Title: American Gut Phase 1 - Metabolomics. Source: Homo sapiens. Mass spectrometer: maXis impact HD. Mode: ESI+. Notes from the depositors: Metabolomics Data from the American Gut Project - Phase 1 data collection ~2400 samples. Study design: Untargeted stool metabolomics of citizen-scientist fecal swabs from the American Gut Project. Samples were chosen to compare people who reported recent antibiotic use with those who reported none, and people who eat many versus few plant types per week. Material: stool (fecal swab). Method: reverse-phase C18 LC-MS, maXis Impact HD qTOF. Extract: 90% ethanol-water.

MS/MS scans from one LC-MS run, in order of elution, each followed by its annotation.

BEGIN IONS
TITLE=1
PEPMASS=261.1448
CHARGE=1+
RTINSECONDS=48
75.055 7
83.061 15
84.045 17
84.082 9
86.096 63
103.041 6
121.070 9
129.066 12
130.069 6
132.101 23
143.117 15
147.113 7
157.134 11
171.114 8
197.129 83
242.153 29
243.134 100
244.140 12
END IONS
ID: C11H21N2O5+; most likely C11H20N2O5 as [M+H]+. No structure assigned.
Annotated peaks: 243.134 C11H19N2O4+ loss of H2O; 197.129 C10H17N2O2+ loss of CH2O2 + H2O; 171.114 C8H15N2O2+ loss of C3H6O3; 157.134 C8H17N2O+ loss of C3H4O4; 147.113 C6H15N2O2+ loss of C5H6O3; 143.117 C7H15N2O+ loss of C4H6O4; 129.066 C5H9N2O2+ loss of C6H12O3; 86.096 C5H12N+ loss of C6H9NO5; 84.045 C4H6NO+ loss of C7H15NO4; 83.061 C4H7N2+ loss of C7H14O5; 75.055 C2H7N2O+ loss of C9H14O4
Possible structures for C11H20N2O5 [M+H]+ (probability): 17% Glu-Leu, CC(C)CC(NC(=O)C(N)CCC(=O)O)C(=O)O; 14% glutamylisoleucine, CCC(C)C(NC(=O)C(N)CCC(=O)O)C(=O)O; 5% gamma-Glutamylleucine, CC(C)CC(NC(=O)CCC(N)C(=O)O)C(=O)O; 64% something else

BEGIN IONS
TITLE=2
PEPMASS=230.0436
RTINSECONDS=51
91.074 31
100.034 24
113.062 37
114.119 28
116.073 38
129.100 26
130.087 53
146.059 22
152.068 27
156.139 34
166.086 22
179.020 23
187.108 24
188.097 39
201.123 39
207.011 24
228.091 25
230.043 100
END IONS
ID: No annotation.

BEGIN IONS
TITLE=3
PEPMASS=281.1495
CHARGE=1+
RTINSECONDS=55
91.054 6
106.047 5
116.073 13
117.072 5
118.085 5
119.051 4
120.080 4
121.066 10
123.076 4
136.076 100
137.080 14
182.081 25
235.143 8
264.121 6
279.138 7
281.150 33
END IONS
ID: C14H21N2O4+; most likely C14H20N2O4 as [M+H]+. No structure assigned.
Annotated peaks: 281.150 precursor; 182.081 C9H12NO3+ loss of C5H9NO; 136.076 C8H10NO+ loss of C6H11NO3; 123.076 C3H11N2O3+ loss of C11H10O; 121.066 C8H9O+ loss of C6H12N2O3; 91.054 C7H7+ loss of C7H14N2O4
Possible structures for C14H20N2O4 [M+H]+ (probability): 24% Tyrosyl-Valine, CC(C)C(NC(=O)C(N)Cc1ccc(O)cc1)C(=O)O; 8% CCCC(NC(=O)C(N)Cc1ccc(O)cc1)C(=O)O (in silico); 68% something else

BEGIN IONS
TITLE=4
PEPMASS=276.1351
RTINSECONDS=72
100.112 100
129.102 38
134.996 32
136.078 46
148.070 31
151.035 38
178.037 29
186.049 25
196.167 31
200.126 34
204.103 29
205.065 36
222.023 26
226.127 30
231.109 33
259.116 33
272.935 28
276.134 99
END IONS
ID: Not annotated.

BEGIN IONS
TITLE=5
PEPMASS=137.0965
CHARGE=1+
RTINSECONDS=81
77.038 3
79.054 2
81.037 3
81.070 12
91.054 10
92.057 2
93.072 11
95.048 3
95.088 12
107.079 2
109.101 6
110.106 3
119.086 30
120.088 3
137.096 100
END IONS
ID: Ion formula C9H13O+; adduct and structure open. Possibly formed in the source.
Annotated peaks: 137.096 precursor; 119.086 C9H11+ loss of H2O; 109.101 C8H13+ loss of CO; 91.054 C7H7+ loss of C2H6O; 81.070 C6H9+ loss of C3H4O; 79.054 C6H7+ loss of C3H6O

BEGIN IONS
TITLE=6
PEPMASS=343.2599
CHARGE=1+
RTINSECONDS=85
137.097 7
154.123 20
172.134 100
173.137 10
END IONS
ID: Ion formula C18H35N2O4+; adduct and structure open.
Annotated peaks: 172.134 C9H18NO2+ loss of C9H17NO2; 154.123 C9H16NO+ loss of C9H19NO3; 137.097 C9H13O+

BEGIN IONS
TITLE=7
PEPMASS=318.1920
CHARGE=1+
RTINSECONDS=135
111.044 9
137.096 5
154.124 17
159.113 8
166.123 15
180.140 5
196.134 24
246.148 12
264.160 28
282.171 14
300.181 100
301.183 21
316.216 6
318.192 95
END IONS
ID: C15H28NO6+; most likely C15H27NO6 as [M+H]+. No structure assigned.
Annotated peaks: 318.192 precursor; 300.181 C15H26NO5+ loss of H2O; 282.171 C15H24NO4+ loss of 2 H2O; 264.160 C15H22NO3+ loss of 3 H2O; 246.148 C15H20NO2+ loss of H8O4; 196.134 C11H18NO2+ loss of C4H10O4; 166.123 C10H16NO+ loss of C5H12O5; 154.124 C9H16NO+ loss of C6H12O5; 137.096 C9H13O+ loss of C6H15NO5; 111.044 C6H7O2+

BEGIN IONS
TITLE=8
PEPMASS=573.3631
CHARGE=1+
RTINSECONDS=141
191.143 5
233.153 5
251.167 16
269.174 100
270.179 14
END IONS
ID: Ion formula C30H53O10+; adduct and structure open.
Annotated peaks: 269.174 C15H25O4+; 233.153 C15H21O2+; 191.143 C13H19O+

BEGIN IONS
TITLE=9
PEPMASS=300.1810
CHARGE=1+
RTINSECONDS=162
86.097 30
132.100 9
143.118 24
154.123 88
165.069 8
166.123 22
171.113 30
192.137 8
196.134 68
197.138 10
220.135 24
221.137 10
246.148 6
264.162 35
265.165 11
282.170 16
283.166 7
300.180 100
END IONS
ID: Ion formula C15H26NO5+; adduct and structure open.
Annotated peaks: 282.170 C15H24NO4+ loss of H2O; 196.134 C11H18NO2+ loss of C4H8O3; 166.123 C10H16NO+ loss of C5H10O4; 154.123 C9H16NO+ loss of C6H10O4; 86.097 C5H12N+

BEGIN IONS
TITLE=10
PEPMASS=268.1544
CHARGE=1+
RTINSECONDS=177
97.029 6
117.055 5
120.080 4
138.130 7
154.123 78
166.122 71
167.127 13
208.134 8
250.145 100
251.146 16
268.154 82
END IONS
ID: C14H22NO4+; most likely C14H21NO4 as [M+H]+. No structure assigned.
Annotated peaks: 268.154 precursor; 250.145 C14H20NO3+ loss of H2O; 208.134 C12H18NO2+ loss of C2H4O2; 166.122 C10H16NO+ loss of C4H6O3; 154.123 C9H16NO+ loss of C5H6O3; 117.055 C5H9O3+ loss of C9H13NO; 97.029 C5H5O2+ loss of C9H17NO2

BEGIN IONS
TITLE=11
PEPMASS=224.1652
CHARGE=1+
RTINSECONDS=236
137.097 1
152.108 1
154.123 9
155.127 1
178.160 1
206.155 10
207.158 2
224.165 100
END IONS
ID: Ion formula C13H22NO2+; adduct and structure open.
Annotated peaks: 224.165 precursor; 206.155 C13H20NO+ loss of H2O; 178.160 C12H20N+ loss of CH2O2; 154.123 C9H16NO+ loss of C4H6O; 152.108 C9H14NO+ loss of C4H8O; 137.097 C9H13O+ loss of C4H9NO

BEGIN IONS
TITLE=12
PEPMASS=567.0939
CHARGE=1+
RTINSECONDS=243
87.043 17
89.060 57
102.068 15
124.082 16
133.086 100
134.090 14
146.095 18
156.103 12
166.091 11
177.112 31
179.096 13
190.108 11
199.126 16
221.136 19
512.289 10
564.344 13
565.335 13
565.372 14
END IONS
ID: C20H18F2N8O8P+ fits the precursor and fragments; [M+H]+ of C20H17F2N8O8P. Structure not assigned.
Annotated peaks: 156.103 C8H14NO2+; 133.086 C6H13O3+; 89.060 C4H9O2+; 87.043 C4H7O2+
